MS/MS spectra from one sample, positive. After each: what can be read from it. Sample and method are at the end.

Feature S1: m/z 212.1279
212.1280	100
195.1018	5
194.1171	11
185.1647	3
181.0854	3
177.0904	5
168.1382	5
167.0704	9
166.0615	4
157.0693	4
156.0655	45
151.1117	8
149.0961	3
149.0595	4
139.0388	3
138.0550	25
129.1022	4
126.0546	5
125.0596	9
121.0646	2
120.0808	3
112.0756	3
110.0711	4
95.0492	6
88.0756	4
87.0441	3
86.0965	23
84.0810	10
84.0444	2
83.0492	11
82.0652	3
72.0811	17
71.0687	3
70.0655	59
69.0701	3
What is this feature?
Composition C11H18NO3+; not identified further. Estimated probability 0.99. Observed at 52 s.
Fragment ions: m/z 212.1280 C11H18NO3+ precursor; m/z 195.1018 C11H15O3+ (loss of NH3); m/z 194.1171 C11H16NO2+ (loss of H2O); m/z 181.0854 C10H13O3+ (loss of CH5N); m/z 177.0904 C11H13O2+ (loss of H2O + NH3); m/z 168.1382 C10H18NO+ (loss of CO2); m/z 167.0704 C9H11O3+ (loss of C2H7N); m/z 156.0655 C7H10NO3+ (loss of C4H8); m/z 151.1117 C10H15O+ (loss of CH3NO2); m/z 149.0961 C10H13O+ (loss of CH5NO2); m/z 149.0595 C9H9O2+ (loss of C2H9NO); m/z 139.0388 C7H7O3+ (loss of C4H11N); m/z 138.0550 C7H8NO2+ (loss of C4H10O); m/z 126.0546 C6H8NO2+ (loss of C5H10O); m/z 125.0596 C7H9O2+ (loss of C4H9NO); m/z 121.0646 C8H9O+ (loss of C3H9NO2); m/z 120.0808 C8H10N+ (loss of C3H8O3); m/z 112.0756 C6H10NO+ (loss of C5H8O2); m/z 95.0492 C6H7O+ (loss of C5H11NO2); m/z 88.0756 C4H10NO+ (loss of C7H8O2); m/z 87.0441 C4H7O2+ (loss of C7H11NO); m/z 86.0965 C5H12N+ (loss of C6H6O3); m/z 84.0810 C5H10N+ (loss of C6H8O3); m/z 84.0444 C4H6NO+ (loss of C7H12O2); m/z 83.0492 C5H7O+ (loss of C6H11NO2); m/z 82.0652 C5H8N+ (loss of C6H10O3); m/z 72.0811 C4H10N+ (loss of C7H8O3); m/z 70.0655 C4H8N+ (loss of C7H10O3); m/z 69.0701 C5H9+ (loss of C6H9NO3)

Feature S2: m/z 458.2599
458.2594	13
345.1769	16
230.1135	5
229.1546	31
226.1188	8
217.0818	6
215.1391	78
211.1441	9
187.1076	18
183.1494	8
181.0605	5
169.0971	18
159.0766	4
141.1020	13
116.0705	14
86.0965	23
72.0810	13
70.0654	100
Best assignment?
Ion C20H36N5O7+, likely [M+H]+ of C20H35N5O7; structure open. Class: Polypeptides. Estimated probability 0.95. Observed at 54 s.
Fragment ions: m/z 458.2594 C20H36N5O7+ precursor; m/z 345.1769 C14H25N4O6+ (loss of C6H11NO); m/z 230.1135 C9H16N3O4+; m/z 229.1546 C11H21N2O3+; m/z 226.1188 C10H16N3O3+; m/z 217.0818 C8H13N2O5+; m/z 215.1391 C10H19N2O3+; m/z 211.1441 C11H19N2O2+; m/z 187.1076 C8H15N2O3+; m/z 183.1494 C10H19N2O+; m/z 181.0605 C8H9N2O3+; m/z 169.0971 C8H13N2O2+; m/z 159.0766 C6H11N2O3+; m/z 141.1020 C7H13N2O+; m/z 116.0705 C5H10NO2+; m/z 86.0965 C5H12N+; m/z 72.0810 C4H10N+; m/z 70.0654 C4H8N+

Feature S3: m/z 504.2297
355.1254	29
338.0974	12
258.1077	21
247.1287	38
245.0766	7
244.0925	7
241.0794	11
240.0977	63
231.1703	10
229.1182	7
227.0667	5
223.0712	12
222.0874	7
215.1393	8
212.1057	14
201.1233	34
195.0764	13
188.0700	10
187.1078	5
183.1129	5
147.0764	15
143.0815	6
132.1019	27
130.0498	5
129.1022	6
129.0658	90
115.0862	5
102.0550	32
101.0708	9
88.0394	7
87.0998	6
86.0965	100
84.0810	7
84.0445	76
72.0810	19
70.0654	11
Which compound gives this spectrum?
Ion C20H34N5O10+, likely [M+H]+ of C20H33N5O10; structure open. Class: Polypeptides. Estimated probability 0.98. Observed at 55 s.
Fragment ions: m/z 355.1254 C14H19N4O7+ (loss of C6H15NO3); m/z 258.1077 C10H16N3O5+; m/z 247.1287 C10H19N2O5+; m/z 245.0766 C9H13N2O6+; m/z 244.0925 C9H14N3O5+; m/z 240.0977 C10H14N3O4+; m/z 231.1703 C11H23N2O3+; m/z 229.1182 C10H17N2O4+; m/z 227.0667 C9H11N2O5+; m/z 223.0712 C10H11N2O4+; m/z 222.0874 C10H12N3O3+; m/z 215.1393 C10H19N2O3+; m/z 212.1057 C12H12N4+•; m/z 201.1233 C9H17N2O3+; m/z 195.0764 C9H11N2O3+; m/z 188.0700 C11H10NO2+; m/z 187.1078 C8H15N2O3+; m/z 183.1129 C9H15N2O2+; m/z 147.0764 C5H11N2O3+; m/z 143.0815 C6H11N2O2+; m/z 132.1019 C6H14NO2+; m/z 130.0498 C5H8NO3+; m/z 129.1022 C6H13N2O+; m/z 129.0658 C5H9N2O2+; m/z 115.0862 C5H11N2O+; m/z 102.0550 C4H8NO2+; m/z 101.0708 C4H9N2O+; m/z 88.0394 C3H6NO2+; m/z 86.0965 C5H12N+; m/z 84.0810 C5H10N+; m/z 84.0445 C4H6NO+; m/z 72.0810 C4H10N+; m/z 70.0654 C4H8N+

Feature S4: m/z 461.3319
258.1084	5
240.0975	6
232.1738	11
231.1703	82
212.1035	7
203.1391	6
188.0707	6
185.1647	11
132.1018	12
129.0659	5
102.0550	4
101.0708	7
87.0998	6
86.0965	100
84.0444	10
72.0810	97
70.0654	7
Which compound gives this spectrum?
Composition C22H45N4O6+; not identified further. Class: Carboxylic acids and derivatives. Estimated probability 0.98. Observed at 56 s.
Fragment ions: m/z 240.0975 C10H14N3O4+; m/z 231.1703 C11H23N2O3+; m/z 212.1035 C9H14N3O3+; m/z 203.1391 C9H19N2O3+; m/z 188.0707 C11H10NO2+; m/z 185.1647 C10H21N2O+; m/z 132.1018 C6H14NO2+; m/z 129.0659 C5H9N2O2+; m/z 102.0550 C4H8NO2+; m/z 101.0708 C4H9N2O+; m/z 86.0965 C5H12N+; m/z 84.0444 C4H6NO+; m/z 72.0810 C4H10N+; m/z 70.0654 C4H8N+

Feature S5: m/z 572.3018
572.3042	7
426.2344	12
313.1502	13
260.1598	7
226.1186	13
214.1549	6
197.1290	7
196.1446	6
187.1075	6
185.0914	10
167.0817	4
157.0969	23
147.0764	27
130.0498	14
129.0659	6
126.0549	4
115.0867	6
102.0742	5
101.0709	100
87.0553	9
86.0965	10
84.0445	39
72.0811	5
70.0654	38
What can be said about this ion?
Ion C24H42N7O9+, likely [M+H]+ of C24H41N7O9; structure open. Class: Polypeptides. Estimated probability 0.95. Observed at 56 s.
Fragment ions: m/z 572.3042 C24H42N7O9+ precursor; m/z 426.2344 C19H32N5O6+ (loss of C5H10N2O3); m/z 260.1598 C11H22N3O4+; m/z 226.1186 C10H16N3O3+; m/z 214.1549 C10H20N3O2+; m/z 197.1290 C10H17N2O2+; m/z 196.1446 C10H18N3O+; m/z 187.1075 C8H15N2O3+; m/z 185.0914 C8H13N2O3+; m/z 167.0817 C8H11N2O2+; m/z 157.0969 C7H13N2O2+; m/z 147.0764 C5H11N2O3+; m/z 130.0498 C5H8NO3+; m/z 129.0659 C5H9N2O2+; m/z 126.0549 C6H8NO2+; m/z 115.0867 C5H11N2O+; m/z 101.0709 C4H9N2O+; m/z 87.0553 C3H7N2O+; m/z 86.0965 C5H12N+; m/z 84.0445 C4H6NO+; m/z 72.0811 C4H10N+; m/z 70.0654 C4H8N+

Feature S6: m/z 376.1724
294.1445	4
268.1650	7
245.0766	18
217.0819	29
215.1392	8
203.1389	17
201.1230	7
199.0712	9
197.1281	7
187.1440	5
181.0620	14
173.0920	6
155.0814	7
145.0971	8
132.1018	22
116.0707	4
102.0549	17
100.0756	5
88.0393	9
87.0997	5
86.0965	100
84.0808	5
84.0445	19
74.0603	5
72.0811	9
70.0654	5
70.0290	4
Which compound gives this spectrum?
Ion C15H26N3O8+, likely [M+H]+ of C15H25N3O8; structure open. Class: Polypeptides. Estimated probability 0.94. Observed at 58 s.
Fragment ions: m/z 294.1445 C14H20N3O4+ (loss of CH6O4); m/z 268.1650 C13H22N3O3+ (loss of C2H4O5); m/z 245.0766 C9H13N2O6+ (loss of C6H13NO2); m/z 217.0819 C8H13N2O5+ (loss of C7H13NO3); m/z 215.1392 C10H19N2O3+ (loss of C5H7NO5); m/z 203.1389 C9H19N2O3+ (loss of C6H7NO5); m/z 201.1230 C9H17N2O3+ (loss of C6H9NO5); m/z 199.0712 C8H11N2O4+ (loss of C7H15NO4); m/z 197.1281 C10H17N2O2+ (loss of C5H9NO6); m/z 187.1440 C9H19N2O2+ (loss of C6H7NO6); m/z 173.0920 C7H13N2O3+; m/z 155.0814 C7H11N2O2+; m/z 145.0971 C6H13N2O2+; m/z 132.1018 C6H14NO2+; m/z 116.0707 C5H10NO2+; m/z 102.0549 C4H8NO2+; m/z 100.0756 C5H10NO+; m/z 88.0393 C3H6NO2+; m/z 86.0965 C5H12N+; m/z 84.0808 C5H10N+; m/z 84.0445 C4H6NO+; m/z 74.0603 C3H8NO+; m/z 72.0811 C4H10N+; m/z 70.0654 C4H8N+; m/z 70.0290 C3H4NO+
Structure candidates for C15H25N3O8 [M+H]+, most likely first: Asp-Glu-Leu, CC(C)CC(NC(=O)C(CCC(=O)O)NC(=O)C(N)CC(=O)O)C(=O)O: 10%; Asp-Glu-Ile, CCC(C)C(NC(=O)C(CCC(=O)O)NC(=O)C(N)CC(=O)O)C(=O)O: 7%; Glu-Asp-Ile, CCC(C)C(NC(=O)C(CC(=O)O)NC(=O)C(N)CCC(=O)O)C(=O)O: 4%; other: 79%

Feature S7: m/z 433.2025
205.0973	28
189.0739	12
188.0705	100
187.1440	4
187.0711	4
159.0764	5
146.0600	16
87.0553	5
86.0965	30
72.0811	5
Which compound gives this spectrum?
No annotation. Observed at 58 s.

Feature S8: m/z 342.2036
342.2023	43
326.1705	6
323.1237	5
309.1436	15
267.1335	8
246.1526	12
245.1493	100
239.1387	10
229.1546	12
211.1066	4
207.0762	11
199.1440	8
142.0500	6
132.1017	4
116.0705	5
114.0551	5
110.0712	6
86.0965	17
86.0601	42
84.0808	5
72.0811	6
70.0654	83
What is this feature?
Ion C16H28N3O5+, likely [M+H]+ of C16H27N3O5; structure open. Class: Carboxylic acids and derivatives. Estimated probability 0.96. Observed at 58 s.
Fragment ions: m/z 342.2023 C16H28N3O5+ precursor; m/z 326.1705 C15H24N3O5+ (loss of CH4); m/z 267.1335 C13H19N2O4+ (loss of C3H9NO); m/z 245.1493 C11H21N2O4+ (loss of C5H7NO); m/z 239.1387 C12H19N2O3+ (loss of C4H9NO2); m/z 229.1546 C11H21N2O3+ (loss of C5H7NO2); m/z 211.1066 C10H15N2O3+ (loss of C6H13NO2); m/z 199.1440 C10H19N2O2+ (loss of C6H9NO3); m/z 142.0500 C6H8NO3+; m/z 132.1017 C6H14NO2+; m/z 116.0705 C5H10NO2+; m/z 114.0551 C5H8NO2+; m/z 110.0712 C5H8N3+; m/z 86.0965 C5H12N+; m/z 86.0601 C4H8NO+; m/z 84.0808 C5H10N+; m/z 72.0811 C4H10N+; m/z 70.0654 C4H8N+
Structure candidates for C16H27N3O5 [M+H]+, most likely first: CCC(C)C(NC(=O)C1CC(O)CN1C(=O)C1CCCN1)C(=O)O (in silico): 9%; CC(C)CC(NC(=O)C1CC(O)CN1C(=O)C1CCCN1)C(=O)O (in silico): 5%; other: 86%

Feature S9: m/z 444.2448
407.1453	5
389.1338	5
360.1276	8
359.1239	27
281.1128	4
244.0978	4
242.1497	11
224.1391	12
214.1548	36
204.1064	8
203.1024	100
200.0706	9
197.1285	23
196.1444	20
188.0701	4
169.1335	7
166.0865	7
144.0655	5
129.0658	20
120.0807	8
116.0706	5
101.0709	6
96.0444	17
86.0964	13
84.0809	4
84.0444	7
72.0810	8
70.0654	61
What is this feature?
Ion C19H34N5O7+, likely [M+H]+ of C19H33N5O7; structure open. Class: Polypeptides. Estimated probability 0.93. Observed at 59 s.
Fragment ions: m/z 281.1128 C13H17N2O5+ (loss of C6H17N3O2); m/z 244.0978 C14H14NO3+; m/z 242.1497 C11H20N3O3+; m/z 224.1391 C11H18N3O2+; m/z 214.1548 C10H20N3O2+; m/z 203.1024 C8H15N2O4+; m/z 200.0706 C12H10NO2+; m/z 197.1285 C10H17N2O2+; m/z 196.1444 C10H18N3O+; m/z 188.0701 C11H10NO2+; m/z 169.1335 C9H17N2O+; m/z 166.0865 C9H12NO2+; m/z 144.0655 C6H10NO3+; m/z 129.0658 C5H9N2O2+; m/z 120.0807 C8H10N+; m/z 116.0706 C5H10NO2+; m/z 101.0709 C4H9N2O+; m/z 96.0444 C5H6NO+; m/z 86.0964 C5H12N+; m/z 84.0809 C5H10N+; m/z 84.0444 C4H6NO+; m/z 72.0810 C4H10N+; m/z 70.0654 C4H8N+

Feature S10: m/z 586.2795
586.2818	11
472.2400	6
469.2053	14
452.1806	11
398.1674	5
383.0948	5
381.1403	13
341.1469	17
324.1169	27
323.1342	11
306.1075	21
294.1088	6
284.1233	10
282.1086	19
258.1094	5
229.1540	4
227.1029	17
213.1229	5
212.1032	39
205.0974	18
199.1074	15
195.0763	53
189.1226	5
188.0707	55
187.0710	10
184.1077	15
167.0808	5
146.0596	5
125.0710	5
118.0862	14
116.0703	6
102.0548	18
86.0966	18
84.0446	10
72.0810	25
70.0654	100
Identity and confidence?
Ion C24H40N7O10+, likely [M+H]+ of C24H39N7O10; structure open. Class: Polypeptides. Estimated probability 0.98. Observed at 59 s.
Fragment ions: m/z 586.2818 C24H40N7O10+ precursor; m/z 472.2400 C20H34N5O8+ (loss of C4H6N2O2); m/z 398.1674 C16H24N5O7+ (loss of C8H16N2O3); m/z 383.0948 C13H15N6O8+; m/z 381.1403 C16H21N4O7+; m/z 306.1075 C14H16N3O5+; m/z 284.1233 C12H18N3O5+; m/z 229.1540 C11H21N2O3+; m/z 213.1229 C10H17N2O3+; m/z 212.1032 C9H14N3O3+; m/z 205.0974 C11H13N2O2+; m/z 199.1074 C9H15N2O3+; m/z 195.0763 C9H11N2O3+; m/z 189.1226 C8H17N2O3+; m/z 188.0707 C11H10NO2+; m/z 187.0710 C7H11N2O4+; m/z 184.1077 C8H14N3O2+; m/z 167.0808 C8H11N2O2+; m/z 146.0596 C9H8NO+; m/z 125.0710 C6H9N2O+; m/z 118.0862 C5H12NO2+; m/z 116.0703 C5H10NO2+; m/z 102.0548 C4H8NO2+; m/z 86.0966 C5H12N+; m/z 84.0446 C4H6NO+; m/z 72.0810 C4H10N+; m/z 70.0654 C4H8N+

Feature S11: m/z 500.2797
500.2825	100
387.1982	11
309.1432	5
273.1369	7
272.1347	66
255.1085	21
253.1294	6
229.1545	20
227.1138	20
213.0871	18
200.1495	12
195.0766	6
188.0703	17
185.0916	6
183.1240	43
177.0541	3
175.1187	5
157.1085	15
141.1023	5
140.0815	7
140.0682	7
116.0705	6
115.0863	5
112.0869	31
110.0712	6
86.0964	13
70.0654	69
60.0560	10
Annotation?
Ion C21H38N7O7+, likely [M+H]+ of C21H37N7O7; structure open. Estimated probability 0.92. Observed at 60 s.
Fragment ions: m/z 500.2825 C21H38N7O7+ precursor; m/z 387.1982 C15H27N6O6+ (loss of C6H11NO); m/z 272.1347 C10H18N5O4+; m/z 255.1085 C10H15N4O4+; m/z 229.1545 C11H21N2O3+; m/z 227.1138 C9H15N4O3+; m/z 200.1495 C8H18N5O+; m/z 195.0766 C9H11N2O3+; m/z 188.0703 C11H10NO2+; m/z 185.0916 C8H13N2O3+; m/z 183.1240 C8H15N4O+; m/z 177.0541 C10H9O3+; m/z 175.1187 C6H15N4O2+; m/z 157.1085 C6H13N4O+; m/z 141.1023 C7H13N2O+; m/z 140.0815 C6H10N3O+; m/z 116.0705 C5H10NO2+; m/z 115.0863 C5H11N2O+; m/z 112.0869 C5H10N3+; m/z 110.0712 C5H8N3+; m/z 86.0964 C5H12N+; m/z 70.0654 C4H8N+

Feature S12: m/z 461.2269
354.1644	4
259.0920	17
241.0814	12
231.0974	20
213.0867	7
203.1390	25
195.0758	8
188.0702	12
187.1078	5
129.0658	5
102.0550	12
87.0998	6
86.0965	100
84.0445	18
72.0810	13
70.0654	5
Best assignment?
Ion C19H33N4O9+, likely [M+H]+ of C19H32N4O9; structure open. Estimated probability 0.90. Observed at 60 s.
Fragment ions: m/z 354.1644 C16H24N3O6+ (loss of C3H9NO3); m/z 259.0920 C10H15N2O6+; m/z 241.0814 C10H13N2O5+; m/z 231.0974 C9H15N2O5+; m/z 213.0867 C9H13N2O4+; m/z 203.1390 C9H19N2O3+; m/z 195.0758 C9H11N2O3+; m/z 188.0702 C11H10NO2+; m/z 187.1078 C8H15N2O3+; m/z 129.0658 C5H9N2O2+; m/z 102.0550 C4H8NO2+; m/z 86.0965 C5H12N+; m/z 84.0445 C4H6NO+; m/z 72.0810 C4H10N+; m/z 70.0654 C4H8N+

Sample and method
Source: Mus musculus
Mass spectrometer: Q Exactive
Preparation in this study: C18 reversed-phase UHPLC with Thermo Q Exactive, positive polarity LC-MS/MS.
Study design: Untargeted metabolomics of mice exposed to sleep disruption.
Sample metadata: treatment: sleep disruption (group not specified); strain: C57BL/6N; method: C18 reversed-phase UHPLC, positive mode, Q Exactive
Study: ONR MouseStudy
